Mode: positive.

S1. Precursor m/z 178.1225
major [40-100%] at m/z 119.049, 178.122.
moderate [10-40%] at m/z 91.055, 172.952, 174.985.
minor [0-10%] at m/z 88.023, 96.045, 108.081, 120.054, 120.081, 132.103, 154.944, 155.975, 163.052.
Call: Ion formula C11H16NO+; adduct and structure open. Estimated probability 1.00. Retention 85 s.
Candidates for C11H16NO [M]+, with the chance of each: (2-formylphenyl)methyl-trimethylazanium, C[N+](C)(C)Cc1ccccc1C=O 30% | trimethyl-(4-methylbenzoyl)azanium, Cc1ccc(C(=O)[N+](C)(C)C)cc1 16% | (3-formylphenyl)methyl-trimethylazanium, C[N+](C)(C)Cc1cccc(C=O)c1 5% | [(E)-2-(4-hydroxyphenyl)ethenyl]-trimethylazanium, C[N+](C)(C)C=Cc1ccc(O)cc1 4% | something else 45%
Assigned peaks: 91.055 C7H7+ | 96.045 C5H6NO+ | 108.081 C7H10N+ | 119.049 C8H7O+ | 120.081 C8H10N+ | 178.122 C11H16NO+ precursor

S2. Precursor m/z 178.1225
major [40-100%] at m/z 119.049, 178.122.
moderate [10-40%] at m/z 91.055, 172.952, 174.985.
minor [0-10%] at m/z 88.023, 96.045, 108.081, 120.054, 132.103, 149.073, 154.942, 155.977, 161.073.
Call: Ion formula C11H16NO+; adduct and structure open. Estimated probability 1.00. Retention 78 s.
Candidates for C11H16NO [M]+, with the chance of each: (2-formylphenyl)methyl-trimethylazanium, C[N+](C)(C)Cc1ccccc1C=O 30% | trimethyl-(4-methylbenzoyl)azanium, Cc1ccc(C(=O)[N+](C)(C)C)cc1 16% | (3-formylphenyl)methyl-trimethylazanium, C[N+](C)(C)Cc1cccc(C=O)c1 5% | [(E)-2-(4-hydroxyphenyl)ethenyl]-trimethylazanium, C[N+](C)(C)C=Cc1ccc(O)cc1 4% | something else 45%
Assigned peaks: 91.055 C7H7+ | 96.045 C5H6NO+ | 108.081 C7H10N+ | 119.049 C8H7O+ | 178.122 C11H16NO+ precursor

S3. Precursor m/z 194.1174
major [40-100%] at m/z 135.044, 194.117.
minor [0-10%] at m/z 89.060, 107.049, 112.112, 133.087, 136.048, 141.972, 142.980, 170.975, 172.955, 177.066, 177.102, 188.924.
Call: Ion formula C11H16NO2+; adduct and structure open. Estimated probability 0.99. Retention 85 s.
Assigned peaks: 107.049 C7H7O+ | 112.112 C7H14N+ | 135.044 C8H7O2+ | 194.117 C11H16NO2+ precursor

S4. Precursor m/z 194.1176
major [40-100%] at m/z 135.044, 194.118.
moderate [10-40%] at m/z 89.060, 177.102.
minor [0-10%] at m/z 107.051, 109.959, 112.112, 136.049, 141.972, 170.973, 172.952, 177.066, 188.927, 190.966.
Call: Ion formula C11H16NO2+; adduct and structure open. Estimated probability 0.98. Retention 80 s.
Assigned peaks: 107.051 C7H7O+ | 112.112 C7H14N+ | 135.044 C8H7O2+ | 194.118 C11H16NO2+ precursor

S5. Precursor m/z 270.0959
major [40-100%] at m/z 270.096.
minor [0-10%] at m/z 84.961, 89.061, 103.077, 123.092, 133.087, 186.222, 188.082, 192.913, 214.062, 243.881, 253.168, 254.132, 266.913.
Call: No annotation. Retention 86 s.

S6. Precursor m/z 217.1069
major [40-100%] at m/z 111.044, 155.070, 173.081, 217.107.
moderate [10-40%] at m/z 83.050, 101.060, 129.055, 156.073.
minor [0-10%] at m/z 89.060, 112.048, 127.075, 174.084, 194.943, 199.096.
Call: Ion formula C10H17O5+; adduct and structure open. Estimated probability 0.99. Retention 112 s.
Assigned peaks: 83.050 C5H7O+ | 89.060 C4H9O2+ | 101.060 C5H9O2+ | 111.044 C6H7O2+ | 127.075 C7H11O2+ | 129.055 C6H9O3+ | 173.081 C8H13O4+ | 199.096 C10H15O4+ | 217.107 C10H17O5+ precursor

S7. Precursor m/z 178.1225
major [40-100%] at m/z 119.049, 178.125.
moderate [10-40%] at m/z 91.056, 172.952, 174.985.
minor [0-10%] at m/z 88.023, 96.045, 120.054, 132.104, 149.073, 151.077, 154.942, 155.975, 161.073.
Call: Ion formula C11H16NO+; adduct and structure open. Estimated probability 1.00. Retention 73 s.
Assigned peaks: 91.056 C7H7+ | 96.045 C5H6NO+ | 119.049 C8H7O+ | 178.125 C11H16NO+ precursor

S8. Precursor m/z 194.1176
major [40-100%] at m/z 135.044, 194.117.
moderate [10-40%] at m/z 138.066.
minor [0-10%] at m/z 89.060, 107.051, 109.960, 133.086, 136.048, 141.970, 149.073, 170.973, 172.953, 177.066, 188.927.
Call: Ion formula C11H16NO2+; adduct and structure open. Estimated probability 0.99. Retention 104 s.
Assigned peaks: 107.051 C7H7O+ | 135.044 C8H7O2+ | 194.117 C11H16NO2+ precursor

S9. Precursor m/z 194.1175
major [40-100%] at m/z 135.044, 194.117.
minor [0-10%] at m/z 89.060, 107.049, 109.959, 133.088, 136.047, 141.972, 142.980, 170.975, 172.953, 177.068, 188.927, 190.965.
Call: Ion formula C11H16NO2+; adduct and structure open. Estimated probability 0.99. Retention 92 s.
Assigned peaks: 107.049 C7H7O+ | 135.044 C8H7O2+ | 194.117 C11H16NO2+ precursor

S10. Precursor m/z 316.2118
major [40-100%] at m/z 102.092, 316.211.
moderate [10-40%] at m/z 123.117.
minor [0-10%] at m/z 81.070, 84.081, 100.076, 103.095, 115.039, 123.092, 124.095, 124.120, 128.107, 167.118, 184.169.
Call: C16H30NO5+; most likely C16H29NO5 as [M+H]+. No structure assigned. Likely class: Fatty Acyls. Estimated probability 0.92. Retention 101 s.
Candidates for C16H29NO5 [M+H]+, with the chance of each: COC(=O)CCC(=O)OCCN1C(C)(C)CC(O)CC1(C)C 11% | CC1(C)CC(OC(=O)CCCC(=O)O)CC(C)(C)N1CCO (in silico) 3% | COC(=O)CCC(=O)OC1CC(C)(C)N(CCO)C(C)(C)C1 (in silico) 3% | something else 83%
Assigned peaks: 81.070 C6H9+ | 100.076 C5H10NO+ | 102.092 C5H12NO+ | 115.039 C5H7O3+ | 123.117 C9H15+ | 316.211 C16H30NO5+ precursor

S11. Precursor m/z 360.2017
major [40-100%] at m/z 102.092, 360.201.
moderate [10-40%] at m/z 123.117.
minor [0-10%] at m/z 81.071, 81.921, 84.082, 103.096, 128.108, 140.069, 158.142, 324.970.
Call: C17H30NO7+; most likely C17H29NO7 as [M+H]+. No structure assigned. Estimated probability 0.92. Retention 72 s.
Candidates for C17H29NO7 [M+H]+, with the chance of each: CC1(C)CC(OC(=O)CC(CC(=O)O)C(=O)O)CC(C)(C)N1CCO (in silico) 13% | something else 87%
Assigned peaks: 81.071 C6H9+ | 102.092 C5H12NO+ | 123.117 C9H15+ | 360.201 C17H30NO7+ precursor

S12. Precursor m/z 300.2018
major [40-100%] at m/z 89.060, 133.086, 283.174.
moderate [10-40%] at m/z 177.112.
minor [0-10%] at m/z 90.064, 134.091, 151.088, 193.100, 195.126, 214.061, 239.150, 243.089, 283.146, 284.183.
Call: C12H26O7, seen as [M+NH4]+; assigned to Hexaethylene glycol, OCCOCCOCCOCCOCCOCCO. Likely class: Organooxygen compounds. Estimated probability 0.92. Retention 87 s.
Candidates for C12H26O7 [M+NH4]+, with the chance of each: Hexaethylene glycol, OCCOCCOCCOCCOCCOCCO 92% | something else 8%
Assigned peaks: 89.060 C4H9O2+ from *CCOCCO | 283.174 C12H27O7+

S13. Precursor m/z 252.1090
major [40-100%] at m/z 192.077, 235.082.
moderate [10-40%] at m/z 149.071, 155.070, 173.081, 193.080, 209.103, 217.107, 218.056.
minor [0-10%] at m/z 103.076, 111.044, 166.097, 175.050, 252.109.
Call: C10H14N5O3+; most likely C10H13N5O3 as [M+H]+. No structure assigned. Likely class: Benzene and substituted derivatives. Estimated probability 0.97. Retention 117 s.
Assigned peaks: 103.076 C5H11O2+ | 111.044 C6H7O2+ | 149.071 C8H9N2O+ | 166.097 C8H12N3O+ | 175.050 C9H7N2O2+ | 192.077 C9H10N3O2+ | 209.103 C9H13N4O2+ | 235.082 C10H11N4O3+ | 252.109 C10H14N5O3+ precursor

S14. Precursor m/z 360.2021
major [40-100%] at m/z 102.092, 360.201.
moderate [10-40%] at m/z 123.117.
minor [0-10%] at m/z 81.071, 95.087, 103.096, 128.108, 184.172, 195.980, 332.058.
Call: C17H30NO7+; most likely C17H29NO7 as [M+H]+. No structure assigned. Estimated probability 0.92. Retention 66 s.
Candidates for C17H29NO7 [M+H]+, with the chance of each: CC1(C)CC(OC(=O)CC(CC(=O)O)C(=O)O)CC(C)(C)N1CCO (in silico) 13% | something else 87%
Assigned peaks: 102.092 C5H12NO+ | 123.117 C9H15+ | 360.201 C17H30NO7+ precursor

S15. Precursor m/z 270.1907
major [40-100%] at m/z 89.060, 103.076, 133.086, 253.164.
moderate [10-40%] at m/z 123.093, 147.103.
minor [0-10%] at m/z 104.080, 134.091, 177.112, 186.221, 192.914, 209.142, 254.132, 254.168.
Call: C11H24O6, seen as [M+NH4]+; assigned to 2,5,8,11,14-Pentaoxahexadecan-16-ol, COCCOCCOCCOCCOCCO. Likely class: Organooxygen compounds. Estimated probability 0.93. Retention 105 s.
Candidates for C11H24O6 [M+NH4]+, with the chance of each: 2,5,8,11,14-Pentaoxahexadecan-16-ol, COCCOCCOCCOCCOCCO 93% | something else 7%
Assigned peaks: 89.060 C4H9O2+ | 103.076 C5H11O2+ from *CCOCCOC | 147.103 C7H15O3+ from *CCOCCOCCOC | 177.112 C8H17O4+ | 253.164 C11H25O6+

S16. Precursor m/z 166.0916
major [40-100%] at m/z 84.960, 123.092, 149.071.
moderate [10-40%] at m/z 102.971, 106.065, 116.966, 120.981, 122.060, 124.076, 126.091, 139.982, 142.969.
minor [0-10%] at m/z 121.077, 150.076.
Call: No annotation. Retention 101 s.

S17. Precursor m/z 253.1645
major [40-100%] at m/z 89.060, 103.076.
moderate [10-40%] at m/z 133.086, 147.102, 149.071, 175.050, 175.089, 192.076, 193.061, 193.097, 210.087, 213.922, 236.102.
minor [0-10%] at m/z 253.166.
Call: C11H25O6+; most likely C11H24O6 as [M+H]+. No structure assigned. Likely class: Organooxygen compounds. Estimated probability 0.97. Retention 104 s.
Candidates for C11H24O6 [M+H]+, with the chance of each: 2,5,8,11,14-Pentaoxahexadecan-16-ol, COCCOCCOCCOCCOCCO 19% | something else 81%
Assigned peaks: 89.060 C4H9O2+ | 103.076 C5H11O2+ | 147.102 C7H15O3+ | 253.166 C11H25O6+ precursor

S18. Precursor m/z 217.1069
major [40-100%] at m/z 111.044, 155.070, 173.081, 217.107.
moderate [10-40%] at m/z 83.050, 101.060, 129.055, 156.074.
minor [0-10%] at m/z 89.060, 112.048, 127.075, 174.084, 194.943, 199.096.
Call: Ion formula C10H17O5+; adduct and structure open. Estimated probability 0.99. Retention 118 s.
Assigned peaks: 83.050 C5H7O+ | 89.060 C4H9O2+ | 101.060 C5H9O2+ | 111.044 C6H7O2+ | 127.075 C7H11O2+ | 129.055 C6H9O3+ | 173.081 C8H13O4+ | 199.096 C10H15O4+ | 217.107 C10H17O5+ precursor

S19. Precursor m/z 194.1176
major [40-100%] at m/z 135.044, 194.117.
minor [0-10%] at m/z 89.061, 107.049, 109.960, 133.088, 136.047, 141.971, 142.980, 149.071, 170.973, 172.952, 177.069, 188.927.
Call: Ion formula C11H16NO2+; adduct and structure open. Estimated probability 0.99. Retention 98 s.
Assigned peaks: 107.049 C7H7O+ | 135.044 C8H7O2+ | 194.117 C11H16NO2+ precursor

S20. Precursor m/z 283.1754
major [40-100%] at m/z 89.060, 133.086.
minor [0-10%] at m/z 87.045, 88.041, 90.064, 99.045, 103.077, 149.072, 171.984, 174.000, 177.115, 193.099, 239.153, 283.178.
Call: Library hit: Hexaethylene glycol; C12H26O7; [M+H]+; C(O)COCCOCCOCCOCCOCCO. Class: Organooxygen compounds. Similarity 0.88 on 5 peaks. Retention 86 s.
Assigned peaks: 87.045 C4H7O2+ | 89.060 C4H9O2+ from *CCOCCO | 177.115 C8H17O4+ from *CCOCCOCCOCCO | 283.178 C12H27O7+ precursor

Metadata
Species: Homo sapiens
MS platform: Q Exactive
Study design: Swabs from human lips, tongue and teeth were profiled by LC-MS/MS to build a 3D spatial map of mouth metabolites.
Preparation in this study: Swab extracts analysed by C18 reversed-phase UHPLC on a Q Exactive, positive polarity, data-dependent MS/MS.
Method: C18 RP-UHPLC, Q Exactive, positive mode
Material: mouth swab
Study: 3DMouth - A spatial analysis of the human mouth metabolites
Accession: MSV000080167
